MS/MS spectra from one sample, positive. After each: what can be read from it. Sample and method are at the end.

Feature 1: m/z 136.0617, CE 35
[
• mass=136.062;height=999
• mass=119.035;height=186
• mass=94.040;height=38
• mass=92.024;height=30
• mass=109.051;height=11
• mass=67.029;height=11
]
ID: Neutral formula C5H5N5 ([M+H]+); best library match Adenine, SMILES Nc1ncnc2[nH]cnc12. Compound class: Organoheterocyclic compounds > Imidazopyrimidines. RT = 9.0 min.
Peak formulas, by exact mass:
  67.029 C3H3N2+ loss of C2H3N3
  92.024 C4H2N3+ loss of CH4N2
  94.040 C4H4N3+ loss of CH2N2
  109.051 C4H5N4+ loss of HCN
  119.035 C5H3N4+ loss of NH3
  136.062 precursor

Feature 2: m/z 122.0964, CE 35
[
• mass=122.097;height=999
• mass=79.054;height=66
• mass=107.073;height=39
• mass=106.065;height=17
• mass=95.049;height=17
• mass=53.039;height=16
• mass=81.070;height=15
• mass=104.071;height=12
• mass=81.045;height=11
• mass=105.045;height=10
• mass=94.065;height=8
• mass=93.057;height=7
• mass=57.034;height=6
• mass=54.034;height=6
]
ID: C8H12N+; most likely C8H11N as [M+H]+. No structure assigned. Likely class: Pyridines and derivatives. (p = 0.98). RT = 9.1 min.
Possible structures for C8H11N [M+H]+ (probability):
  2,4,6-Trimethylpyridine, Cc1cc(C)nc(C)c1: 41%
  2,3,6-trimethylpyridine, Cc1ccc(C)c(C)n1: 6%
  something else: 53%
Peak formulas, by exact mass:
  53.039 C4H5+ loss of C4H7N
  54.034 C3H4N+ loss of C5H8
  79.054 C6H7+ loss of C2H5N
  81.070 C6H9+ loss of C2H3N
  93.057 C6H7N+•
  94.065 C6H8N+ loss of C2H4
  106.065 C7H8N+ loss of CH4
  107.073 C7H9N+•
  122.097 precursor

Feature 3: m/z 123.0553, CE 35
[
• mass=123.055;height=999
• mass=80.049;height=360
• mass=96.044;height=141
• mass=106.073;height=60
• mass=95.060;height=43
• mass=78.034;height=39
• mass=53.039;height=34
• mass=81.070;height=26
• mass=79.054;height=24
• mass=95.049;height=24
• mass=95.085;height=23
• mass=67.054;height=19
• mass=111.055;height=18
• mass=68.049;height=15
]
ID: Formula C6H6N2O, ion [M+H]+. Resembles Nicotinamide (NC(=O)c1cccnc1) but not peak for peak; possibly an isomer. Alternative with the same formula: Isonicotinamide (NC(=O)c1ccncc1). RT = 9.0 min.
Peak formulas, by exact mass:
  53.039 C4H5+ loss of C2H2N2O
  68.049 C4H6N+ loss of C2HNO
  78.034 C5H4N+ loss of CH3NO
  80.049 C5H6N+ loss of HNCO
  96.044 C5H6NO+ loss of HCN
  123.055 precursor

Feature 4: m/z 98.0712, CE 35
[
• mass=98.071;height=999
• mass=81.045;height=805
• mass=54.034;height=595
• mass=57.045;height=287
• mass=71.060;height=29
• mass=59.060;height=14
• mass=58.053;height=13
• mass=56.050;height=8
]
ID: Composition C4H8N3+; not identified further. (p = 1.00). RT = 9.1 min.
Peak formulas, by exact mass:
  54.034 C3H4N+ loss of CH4N2
  57.045 C2H5N2+ loss of C2H3N
  81.045 C4H5N2+ loss of NH3
  98.071 precursor

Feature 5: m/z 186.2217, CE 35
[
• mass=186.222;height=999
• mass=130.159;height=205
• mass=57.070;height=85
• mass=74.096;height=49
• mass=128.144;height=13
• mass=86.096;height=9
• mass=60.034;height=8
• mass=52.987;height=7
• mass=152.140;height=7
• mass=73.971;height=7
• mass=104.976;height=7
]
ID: Composition C12H28N+; not identified further. Likely class: Organonitrogen compounds. (p = 1.00). RT = 9.1 min.
Peak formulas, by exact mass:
  57.070 C4H9+ loss of C8H19N
  74.096 C4H12N+ loss of C8H16
  86.096 C5H12N+ loss of C7H16
  128.144 C8H18N+ loss of C4H10
  130.159 C8H20N+ loss of C4H8
  186.222 precursor

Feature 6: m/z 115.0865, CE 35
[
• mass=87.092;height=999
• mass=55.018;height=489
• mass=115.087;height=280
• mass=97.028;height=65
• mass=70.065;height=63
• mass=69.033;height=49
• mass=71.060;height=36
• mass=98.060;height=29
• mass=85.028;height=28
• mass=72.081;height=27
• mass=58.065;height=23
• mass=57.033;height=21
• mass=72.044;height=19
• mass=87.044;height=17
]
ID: C5H11N2O+; most likely C5H10N2O as [M+H]+. No structure assigned. (p = 0.95). RT = 9.1 min.
Possible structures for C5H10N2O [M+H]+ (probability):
  1-piperazinecarboxaldehyde, O=CN1CCNCC1: 18%
  something else: 82%
Peak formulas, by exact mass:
  55.018 C3H3O+ loss of C2H8N2
  69.033 C4H5O+ loss of CH6N2
  70.065 C4H8N+ loss of CH3NO
  87.092 C4H11N2+ loss of CO
  115.087 precursor

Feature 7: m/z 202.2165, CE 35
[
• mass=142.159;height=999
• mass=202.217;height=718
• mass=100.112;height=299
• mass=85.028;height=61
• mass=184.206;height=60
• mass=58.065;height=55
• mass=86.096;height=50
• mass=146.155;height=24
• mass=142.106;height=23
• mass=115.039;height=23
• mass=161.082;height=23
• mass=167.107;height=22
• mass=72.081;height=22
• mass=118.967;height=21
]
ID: C12H28NO+; most likely C12H27NO as [M+H]+. No structure assigned. (p = 0.94). RT = 9.1 min.
Possible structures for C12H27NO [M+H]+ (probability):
  4-(dibutylamino)butan-2-ol, CCCCN(CCCC)CCC(C)O (in silico): 16%
  something else: 84%
Peak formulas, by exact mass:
  58.065 C3H8N+ loss of C9H20O
  86.096 C5H12N+ loss of C7H16O
  100.112 C6H14N+ loss of C6H14O
  142.159 C9H20N+ loss of C3H8O
  184.206 C12H26N+ loss of H2O
  202.217 precursor

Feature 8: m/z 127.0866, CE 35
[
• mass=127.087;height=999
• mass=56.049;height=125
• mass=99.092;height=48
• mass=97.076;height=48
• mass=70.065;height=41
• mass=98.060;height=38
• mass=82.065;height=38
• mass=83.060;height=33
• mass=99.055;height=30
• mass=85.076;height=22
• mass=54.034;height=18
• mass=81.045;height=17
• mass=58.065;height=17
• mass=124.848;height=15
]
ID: Composition C6H11N2O+; not identified further. Possibly formed in the source. (p = 1.00). RT = 9.0 min.
Peak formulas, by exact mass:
  54.034 C3H4N+ loss of C3H7NO
  56.049 C3H6N+ loss of C3H5NO
  58.065 C3H8N+ loss of C3H3NO
  70.065 C4H8N+ loss of C2H3NO
  81.045 C4H5N2+ loss of C2H6O
  82.065 C5H8N+ loss of CH3NO
  83.060 C4H7N2+ loss of C2H4O
  85.076 C4H9N2+ loss of C2H2O
  97.076 C5H9N2+ loss of CH2O
  98.060 C5H8NO+ loss of CH3N
  99.055 C4H7N2O+ loss of C2H4
  99.092 C5H11N2+ loss of CO
  127.087 precursor

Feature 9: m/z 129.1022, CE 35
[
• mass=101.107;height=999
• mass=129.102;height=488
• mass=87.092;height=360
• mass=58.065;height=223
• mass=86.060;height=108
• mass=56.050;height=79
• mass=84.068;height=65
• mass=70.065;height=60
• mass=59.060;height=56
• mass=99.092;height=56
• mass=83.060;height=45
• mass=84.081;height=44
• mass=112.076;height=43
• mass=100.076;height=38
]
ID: C6H13N2O+; most likely C6H12N2O as [M+H]+. No structure assigned. (p = 0.98). RT = 9.1 min.
Possible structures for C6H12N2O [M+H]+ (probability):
  4-methylpiperazine-1-carbaldehyde, CN1CCN(C=O)CC1: 35%
  1-Acetylpiperazine, CC(=O)N1CCNCC1: 4%
  something else: 61%
Peak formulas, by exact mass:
  56.050 C3H6N+ loss of C3H7NO
  58.065 C3H8N+ loss of C3H5NO
  59.060 C2H7N2+ loss of C4H6O
  70.065 C4H8N+ loss of C2H5NO
  83.060 C4H7N2+ loss of C2H6O
  84.081 C5H10N+ loss of CH3NO
  86.060 C4H8NO+ loss of C2H5N
  87.092 C4H11N2+ loss of C2H2O
  99.092 C5H11N2+ loss of CH2O
  101.107 C5H13N2+ loss of CO
  112.076 C6H10NO+ loss of NH3
  129.102 precursor

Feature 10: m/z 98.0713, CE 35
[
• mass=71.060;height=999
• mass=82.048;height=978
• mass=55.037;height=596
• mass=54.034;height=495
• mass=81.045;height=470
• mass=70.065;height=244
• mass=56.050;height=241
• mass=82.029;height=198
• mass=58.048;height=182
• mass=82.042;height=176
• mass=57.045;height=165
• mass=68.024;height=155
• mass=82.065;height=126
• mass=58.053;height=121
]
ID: C4H8N3+; most likely C4H7N3 as [M+H]+. No structure assigned. (p = 0.90). RT = 9.1 min.
Possible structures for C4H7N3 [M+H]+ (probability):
  5-methyl-1H-pyrazol-3-amine, Cc1cc(N)n[nH]1: 9%
  3-cyanopropanimidamide, N#CCCC(=N)N: 6%
  something else: 85%
Peak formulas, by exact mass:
  54.034 C3H4N+ loss of CH4N2
  56.050 C3H6N+ loss of CH2N2
  57.045 C2H5N2+ loss of C2H3N
  71.060 C3H7N2+ loss of HCN
  81.045 C4H5N2+ loss of NH3

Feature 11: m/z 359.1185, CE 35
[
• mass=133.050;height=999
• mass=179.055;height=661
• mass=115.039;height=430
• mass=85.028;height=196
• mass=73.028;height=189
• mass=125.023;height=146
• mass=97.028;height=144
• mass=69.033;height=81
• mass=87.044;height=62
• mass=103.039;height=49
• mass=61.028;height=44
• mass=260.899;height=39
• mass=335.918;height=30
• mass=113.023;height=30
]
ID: [M+H]+ of Lactobionic acid (C12H22O12); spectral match. O=C(O)C(O)C(O)C(OC1OC(CO)C(O)C(O)C1O)C(O)CO No standard was run, so an isomer is possible. RT = 9.1 min.
Peak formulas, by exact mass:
  61.028 C2H5O2+
  69.033 C4H5O+
  73.028 C3H5O2+
  85.028 C4H5O2+
  87.044 C4H7O2+
  97.028 C5H5O2+
  103.039 C4H7O3+
  113.023 C5H5O3+
  115.039 C5H7O3+
  125.023 C6H5O3+
  133.050 C5H9O4+
  179.055 C6H11O6+ loss of C6H12O6

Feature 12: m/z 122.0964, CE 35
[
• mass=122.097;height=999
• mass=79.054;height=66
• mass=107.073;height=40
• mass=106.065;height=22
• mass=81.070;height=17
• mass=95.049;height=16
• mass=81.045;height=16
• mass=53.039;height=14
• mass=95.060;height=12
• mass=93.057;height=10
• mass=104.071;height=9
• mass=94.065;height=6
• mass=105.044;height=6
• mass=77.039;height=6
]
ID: C8H12N+; most likely C8H11N as [M+H]+. No structure assigned. Likely class: Pyridines and derivatives. (p = 0.98). RT = 9.0 min.
Possible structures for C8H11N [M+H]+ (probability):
  2,4,6-Trimethylpyridine, Cc1cc(C)nc(C)c1: 41%
  2,3,6-trimethylpyridine, Cc1ccc(C)c(C)n1: 6%
  something else: 53%
Peak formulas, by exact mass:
  53.039 C4H5+ loss of C4H7N
  77.039 C6H5+ loss of C2H7N
  79.054 C6H7+ loss of C2H5N
  81.070 C6H9+ loss of C2H3N
  93.057 C6H7N+•
  94.065 C6H8N+ loss of C2H4
  106.065 C7H8N+ loss of CH4
  107.073 C7H9N+•
  122.097 precursor

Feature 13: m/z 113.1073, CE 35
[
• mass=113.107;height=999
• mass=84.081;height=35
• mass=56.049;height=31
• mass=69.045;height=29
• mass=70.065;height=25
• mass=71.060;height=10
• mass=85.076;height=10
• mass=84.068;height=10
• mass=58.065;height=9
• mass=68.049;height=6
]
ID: [M+H]+ of C6H12N2. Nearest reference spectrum 1,4-Diazabicyclo[2.2.2]octane, C1CN2CCN1CC2; the fit is partial, so an isomer is as likely. RT = 9.0 min.
Peak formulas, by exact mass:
  56.049 C3H6N+ loss of C3H7N
  58.065 C3H8N+ loss of C3H5N
  70.065 C4H8N+ loss of C2H5N
  84.081 C5H10N+ loss of CH3N
  113.107 precursor

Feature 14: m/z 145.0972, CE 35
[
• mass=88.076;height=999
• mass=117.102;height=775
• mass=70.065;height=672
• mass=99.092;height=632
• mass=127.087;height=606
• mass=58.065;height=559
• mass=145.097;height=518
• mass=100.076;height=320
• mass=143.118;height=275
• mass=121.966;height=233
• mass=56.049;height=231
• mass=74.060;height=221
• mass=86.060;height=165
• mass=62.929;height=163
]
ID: C6H13N2O2+; most likely C6H12N2O2 as [M+H]+. No structure assigned. Likely class: Carboxylic acids and derivatives. (p = 0.97). RT = 9.0 min.
Possible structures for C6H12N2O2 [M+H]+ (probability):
  1-(2-hydroxyethyl)piperazin-2-one, O=C1CNCCN1CCO: 34%
  4-(2-hydroxyethyl)piperazin-2-one, O=C1CN(CCO)CCN1: 10%
  something else: 56%
Peak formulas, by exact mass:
  56.049 C3H6N+ loss of C3H7NO2
  58.065 C3H8N+ loss of C3H5NO2
  70.065 C4H8N+ loss of C2H5NO2
  74.060 C3H8NO+ loss of C3H5NO
  86.060 C4H8NO+ loss of C2H5NO
  88.076 C4H10NO+ loss of C2H3NO
  99.092 C5H11N2+ loss of CH2O2
  100.076 C5H10NO+ loss of CH3NO
  117.102 C5H13N2O+ loss of CO
  127.087 C6H11N2O+ loss of H2O
  145.097 precursor

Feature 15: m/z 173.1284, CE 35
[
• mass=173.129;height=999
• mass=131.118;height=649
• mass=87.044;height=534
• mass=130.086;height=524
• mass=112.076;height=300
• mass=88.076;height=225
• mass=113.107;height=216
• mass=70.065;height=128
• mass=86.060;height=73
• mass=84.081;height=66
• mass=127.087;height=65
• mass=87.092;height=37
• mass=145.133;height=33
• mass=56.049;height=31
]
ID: Composition C8H17N2O2+; not identified further. (p = 1.00). RT = 9.0 min.
Peak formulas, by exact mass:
  56.049 C3H6N+ loss of C5H11NO2
  70.065 C4H8N+ loss of C4H9NO2
  84.081 C5H10N+ loss of C3H7NO2
  86.060 C4H8NO+ loss of C4H9NO
  87.044 C4H7O2+ loss of C4H10N2
  87.092 C4H11N2+ loss of C4H6O2
  88.076 C4H10NO+ loss of C4H7NO
  112.076 C6H10NO+ loss of C2H7NO
  113.107 C6H13N2+ loss of C2H4O2
  127.087 C6H11N2O+ loss of C2H6O
  130.086 C6H12NO2+ loss of C2H5N
  131.118 C6H15N2O+ loss of C2H2O
  145.133 C7H17N2O+ loss of CO
  173.129 precursor

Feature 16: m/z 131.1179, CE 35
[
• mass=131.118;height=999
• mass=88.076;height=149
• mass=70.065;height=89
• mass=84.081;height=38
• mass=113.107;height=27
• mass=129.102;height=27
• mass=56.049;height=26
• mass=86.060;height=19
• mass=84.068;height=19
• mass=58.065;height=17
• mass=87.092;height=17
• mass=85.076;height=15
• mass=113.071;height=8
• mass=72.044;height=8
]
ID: [M+H]+ of C6H14N2O. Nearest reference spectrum 1-Piperazineethanol, OCCN1CCNCC1; the fit is partial, so an isomer is as likely. May be an in-source fragment of scan 15. RT = 9.0 min.
Peak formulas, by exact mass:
  56.049 C3H6N+ loss of C3H9NO
  58.065 C3H8N+ loss of C3H7NO
  70.065 C4H8N+ loss of C2H7NO
  84.081 C5H10N+ loss of CH5NO
  88.076 C4H10NO+ loss of C2H5N
  113.107 C6H13N2+ loss of H2O
  131.118 precursor

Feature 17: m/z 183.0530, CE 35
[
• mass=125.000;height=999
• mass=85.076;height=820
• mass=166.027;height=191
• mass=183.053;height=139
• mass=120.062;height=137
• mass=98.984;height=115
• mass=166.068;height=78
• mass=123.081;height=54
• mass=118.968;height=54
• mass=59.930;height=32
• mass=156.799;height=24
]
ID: C6H12KN2O2+; most likely C6H12N2O2 as [M+K]+. No structure assigned. Likely class: Carboxylic acids and derivatives. This ion alone may not settle the call. (p = 0.90). RT = 9.1 min.
Peak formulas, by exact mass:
  85.076 C4H9N2+ loss of C2H3KO2
  98.984 C2H4KO2+ loss of C4H8N2
  125.000 C4H6KO2+ loss of C2H6N2
  166.027 C6H9KNO2+ loss of NH3
  183.053 precursor

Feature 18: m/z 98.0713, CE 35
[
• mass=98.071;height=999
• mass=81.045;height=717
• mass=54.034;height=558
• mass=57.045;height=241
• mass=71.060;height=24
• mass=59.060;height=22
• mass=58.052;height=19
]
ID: Composition C4H8N3+; not identified further. (p = 1.00). RT = 9.0 min.
Peak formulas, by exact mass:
  54.034 C3H4N+ loss of CH4N2
  57.045 C2H5N2+ loss of C2H3N
  81.045 C4H5N2+ loss of NH3
  98.071 precursor

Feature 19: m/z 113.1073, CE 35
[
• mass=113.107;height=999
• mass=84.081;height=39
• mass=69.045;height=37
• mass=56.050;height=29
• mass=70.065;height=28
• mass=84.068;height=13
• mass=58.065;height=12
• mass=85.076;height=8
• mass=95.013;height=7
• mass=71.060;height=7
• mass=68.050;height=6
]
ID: Level 3: C6H12N2 | [M+H]+ | 1,4-Diazabicyclo[2.2.2]octane or isomer | C1CN2CCN1CC2. RT = 9.1 min.
Peak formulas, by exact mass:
  56.050 C3H6N+ loss of C3H7N
  58.065 C3H8N+ loss of C3H5N
  70.065 C4H8N+ loss of C2H5N
  84.081 C5H10N+ loss of CH3N
  113.107 precursor

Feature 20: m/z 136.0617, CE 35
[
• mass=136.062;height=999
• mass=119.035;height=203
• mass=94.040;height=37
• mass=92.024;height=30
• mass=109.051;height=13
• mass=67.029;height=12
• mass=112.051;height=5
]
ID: Level 2: Adenine | C5H5N5 | [M+H]+ | Nc1ncnc2[nH]cnc12. RT = 9.1 min.
Peak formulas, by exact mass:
  67.029 C3H3N2+ loss of C2H3N3
  92.024 C4H2N3+ loss of CH4N2
  94.040 C4H4N3+ loss of CH2N2
  109.051 C4H5N4+ loss of HCN
  119.035 C5H3N4+ loss of NH3
  136.062 precursor

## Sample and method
Species: Homo sapiens
Instrument: Thermo Orbitrap Fusion Lumos Tribrid
Method: HILIC positive mode
Material: pre-infusion CD19 CAR-T cells
Clinical group: leukemia
This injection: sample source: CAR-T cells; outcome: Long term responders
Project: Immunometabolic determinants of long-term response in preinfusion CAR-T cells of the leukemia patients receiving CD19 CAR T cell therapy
